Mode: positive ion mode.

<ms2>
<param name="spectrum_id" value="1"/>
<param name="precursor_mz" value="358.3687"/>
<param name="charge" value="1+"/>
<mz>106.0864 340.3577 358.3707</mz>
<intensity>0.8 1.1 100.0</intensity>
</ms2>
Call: Composition C22H48NO2+; not identified further. Estimated probability 1.00. RT = 17.7 min.
Peak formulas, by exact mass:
m/z 358.3707 precursor
m/z 340.3577 C22H46NO+ loss of H2O
m/z 106.0864 C4H12NO2+

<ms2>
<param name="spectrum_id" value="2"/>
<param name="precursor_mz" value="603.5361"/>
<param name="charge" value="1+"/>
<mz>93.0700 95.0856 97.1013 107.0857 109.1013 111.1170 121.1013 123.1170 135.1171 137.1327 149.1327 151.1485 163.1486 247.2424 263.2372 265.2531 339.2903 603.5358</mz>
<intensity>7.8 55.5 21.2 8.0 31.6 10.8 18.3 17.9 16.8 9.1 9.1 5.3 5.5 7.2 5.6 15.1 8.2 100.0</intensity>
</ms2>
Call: C39H71O4+; most likely C39H72O5 as [M+H-H2O]+. No structure assigned. Likely class: Glycerolipids. Estimated probability 0.91. RT = 17.7 min.
Peak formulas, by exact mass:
m/z 603.5358 precursor
m/z 339.2903 C21H39O3+
m/z 265.2531 C18H33O+
m/z 263.2372 C18H31O+
m/z 247.2424 C18H31+
m/z 163.1486 C12H19+
m/z 151.1485 C11H19+
m/z 149.1327 C11H17+
m/z 137.1327 C10H17+
m/z 135.1171 C10H15+
m/z 123.1170 C9H15+
m/z 121.1013 C9H13+
m/z 111.1170 C8H15+
m/z 109.1013 C8H13+
m/z 107.0857 C8H11+
m/z 97.1013 C7H13+
m/z 95.0856 C7H11+
m/z 93.0700 C7H9+

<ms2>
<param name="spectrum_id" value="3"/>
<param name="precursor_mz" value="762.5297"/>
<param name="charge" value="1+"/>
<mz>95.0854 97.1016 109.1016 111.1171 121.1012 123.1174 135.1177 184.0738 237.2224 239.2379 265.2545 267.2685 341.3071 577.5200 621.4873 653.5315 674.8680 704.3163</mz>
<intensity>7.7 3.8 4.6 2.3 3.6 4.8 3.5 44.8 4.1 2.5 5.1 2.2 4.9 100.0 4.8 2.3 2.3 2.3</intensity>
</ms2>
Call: Fragments are those of a phosphatidylserine. Mass fits PS 34:1, C40H76NO10P, as [M+H]+. RT = 17.7 min.
Peak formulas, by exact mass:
m/z 621.4873 C34H70O7P+
m/z 577.5200 C37H69O4+
m/z 341.3071 C21H41O3+
m/z 237.2224 C16H29O+
m/z 123.1174 C9H15+
m/z 109.1016 C8H13+
m/z 95.0854 C7H11+

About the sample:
Organism or sample type: Homo sapiens
Mass spectrometer: LTQ Orbitrap Velos
Preparation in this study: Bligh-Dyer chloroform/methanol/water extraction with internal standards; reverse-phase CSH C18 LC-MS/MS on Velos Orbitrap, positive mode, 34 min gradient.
Sample: material: cells; strain: HEK293T; time: 48 h; treatment: viral protein NSP5 C145A mutant plasmid
Study: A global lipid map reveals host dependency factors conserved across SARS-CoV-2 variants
